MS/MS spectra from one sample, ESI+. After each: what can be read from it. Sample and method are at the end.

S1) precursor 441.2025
177.0551:100[C10H9O3+ feruloyl acylium] 265.1550:27[C14H21N2O3+ (piece *NCCCCNC(=O)C=Cc1ccc(O)c(OC)c1)] 145.0288:23[C9H5O2+] 178.0584:11 266.1584:4 248.1284:4[C14H18NO3+ (piece *CCCCNC(=O)C=Cc1ccc(O)c(OC)c1)] 146.0322:2
Assignment: Diferuloyl putrescine, C24H28N2O6, [M+H]+, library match (level 2). SMILES COc1cc(C=CC(=O)NCCCCNC(=O)C=Cc2ccc(O)c(OC)c2)ccc1O. Eluted at 3.4 min.

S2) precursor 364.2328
97.0649:100[C6H9O+] 113.0599:64[C6H9O2+] 99.0442:46[C5H7O2+] 101.0599:43[C5H9O2+] 123.0807:41 115.0756:38[C6H11O2+] 111.0807:26[C7H11O+] 95.0856:21[C7H11+] 55.0548:18[C4H7+] 99.0806:18[C6H11O+] 121.1015:17 85.0286:17[C4H5O2+] 59.0496:17[C3H7O+] 69.0703:16[C5H9+] 57.0340:14[C3H5O+] 71.0495:14[C4H7O+] 109.0651:12[C7H9O+] 125.0601:11[C7H9O2+] 67.0546:11[C5H7+] 137.0966:10 83.0493:10[C5H7O+] 127.0757:10[C7H11O2+]
Assignment: Ion C17H34NO7+, likely [M+NH4]+ of C17H30O7; structure open. Estimated probability 0.98. Eluted at 3.4 min.

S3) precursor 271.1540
123.0808:100 113.0599:99[C6H9O2+] 97.0650:88[C6H9O+] 121.1015:52 101.0599:51[C5H9O2+] 95.0857:44[C7H11+] 219.1382:44 109.1014:41[C8H13+] 111.0443:39[C6H7O2+] 137.0966:39 99.0442:38[C5H7O2+] 111.0807:34[C7H11O+] 209.1178:29[C12H17O3+ (C2H6O2 lost)] 133.1016:27[C10H13+] 109.0651:26[C7H9O+] 237.1487:26 115.0757:25[C6H11O2+] 159.1171:24[C12H15+] 107.0857:24[C8H11+] 255.1593:24 179.1071:23[C11H15O2+ (C3H8O3 lost)] 177.1279:23[C12H17O+ (C2H6O4 lost)]
Assignment: Tentative composition C14H23O5+. Estimated probability 0.76. Eluted at 3.4 min.

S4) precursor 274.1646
123.0807:100 97.0650:72[C6H9O+] 165.0913:51[C10H13O2+] 113.0599:46[C6H9O2+] 99.0442:41[C5H7O2+] 95.0856:36[C7H11+] 99.0806:27[C6H11O+] 137.0965:25 121.1015:25 101.0599:23[C5H9O2+] 111.0806:22[C7H11O+] 211.1334:22[C12H19O3+ (CH5NO2 lost)] 109.1014:20[C8H13+] 151.1120:18[C10H15O+] 179.1070:17[C11H15O2+ (C2H9NO3 lost)] 257.1387:16[C13H21O5+ (NH3 lost)] 195.1385:16[C12H19O2+ (CH5NO3 lost)] 197.1180:15[C11H17O3+ (C2H7NO2 lost)] 85.0286:14[C4H5O2+] 115.0756:14[C6H11O2+] 163.1119:12[C11H15O+] 193.1229:12[C12H17O2+ (CH7NO3 lost)]
Assignment: Ion formula C13H24NO5+; adduct and structure open. Estimated probability 0.99. Eluted at 3.4 min.

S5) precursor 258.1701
113.0599:100[C6H9O2+] 111.0807:53[C7H11O+] 223.1331:35[C13H19O3+ (H2O + NH3 lost)] 241.1436:29[C13H21O4+ (NH3 lost)] 195.1386:9[C12H19O2+ (CH5NO2 lost)] 177.1277:8[C12H17O+ (CH7NO3 lost)] 205.1228:7[C13H17O2+ (2 H2O + NH3 lost)] 114.0633:7 121.1015:5 242.1470:5 224.1365:5 112.0840:4 258.1702:4[precursor] 123.0807:3 109.1015:2 85.0650:2
Assignment: Ion formula C13H24NO4+; adduct and structure open. Class: Lactones. Estimated probability 1.00. Eluted at 3.4 min.

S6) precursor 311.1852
123.0807:100 97.0650:60[C6H9O+] 99.0442:31[C5H7O2+] 113.0600:27[C6H9O2+] 111.0807:25[C7H11O+] 311.1835:22[precursor] 101.0599:21[C5H9O2+] 95.0857:20[C7H11+] 109.0650:18[C7H9O+] 125.0601:16[C7H9O2+] 93.0700:16[C7H9+] 137.0967:15 107.0858:15[C8H11+] 121.1015:15 109.1014:14[C8H13+] 135.0808:14[C9H11O+] 139.0761:14[C8H11O2+] 153.0914:14[C9H13O2+] 149.0965:11[C10H13O+] 111.0443:11[C6H7O2+] 179.1073:10[C11H15O2+] 124.0841:10
Assignment: Level 4: C17H27O5+. Eluted at 3.4 min.

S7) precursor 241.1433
113.0599:100[C6H9O2+] 111.0807:34[C7H11O+] 123.0807:26 223.1332:21[C13H19O3+ (H2O lost)] 121.1015:21 109.0651:19[C7H9O+] 177.1278:16[C12H17O+ (CH2O2 + H2O lost)] 137.0966:11 195.1386:10[C12H19O2+ (CH2O2 lost)] 124.0842:10 169.0862:9[C9H13O3+ (C4H8O lost)] 97.0649:8[C6H9O+] 107.0857:7[C8H11+] 205.1227:7[C13H17O2+ (2 H2O lost)] 183.1021:7[C10H15O3+ (C3H6O lost)] 95.0857:6[C7H11+] 114.0634:6 149.0965:6[C10H13O+ (C3H8O3 lost)] 119.0858:6[C9H11+] 109.1015:5[C8H13+] 81.0701:5[C6H9+] 135.1173:5[C10H15+]
Assignment: Ion formula C13H21O4+; adduct and structure open. Estimated probability 0.98. Eluted at 3.4 min.

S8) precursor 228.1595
113.0599:100[C6H9O2+] 193.1230:73[C12H17O2+ (H2O + NH3 lost)] 135.0808:63[C9H11O+ (C3H11NO2 lost)] 151.1121:62[C10H15O+ (C2H7NO2 lost)] 211.1333:41[C12H19O3+ (NH3 lost)] 109.0651:39[C7H9O+] 147.1172:39[C11H15+ (CH7NO3 lost)] 165.1277:23[C11H17O+ (CH5NO2 lost)] 175.1121:22[C12H15O+ (2 H2O + NH3 lost)] 85.0650:19[C5H9O+] 123.0807:18 109.1014:18[C8H13+] 123.1171:18[C9H15+] 107.0857:15[C8H11+] 95.0857:11[C7H11+] 194.1262:9 121.1015:9 119.0858:9[C9H11+] 114.0633:7 69.0703:7[C5H9+] 212.1366:6 136.0841:6
Assignment: Ion formula C12H22NO3+; adduct and structure open. Estimated probability 1.00. Eluted at 3.4 min.

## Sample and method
Source: Mus musculus
Mass spectrometer: Q Exactive
Treatment: mono-colonized with Bacteroides massiliensis
Material: feces
Project: Mono-Colonized GF Reporter Mice
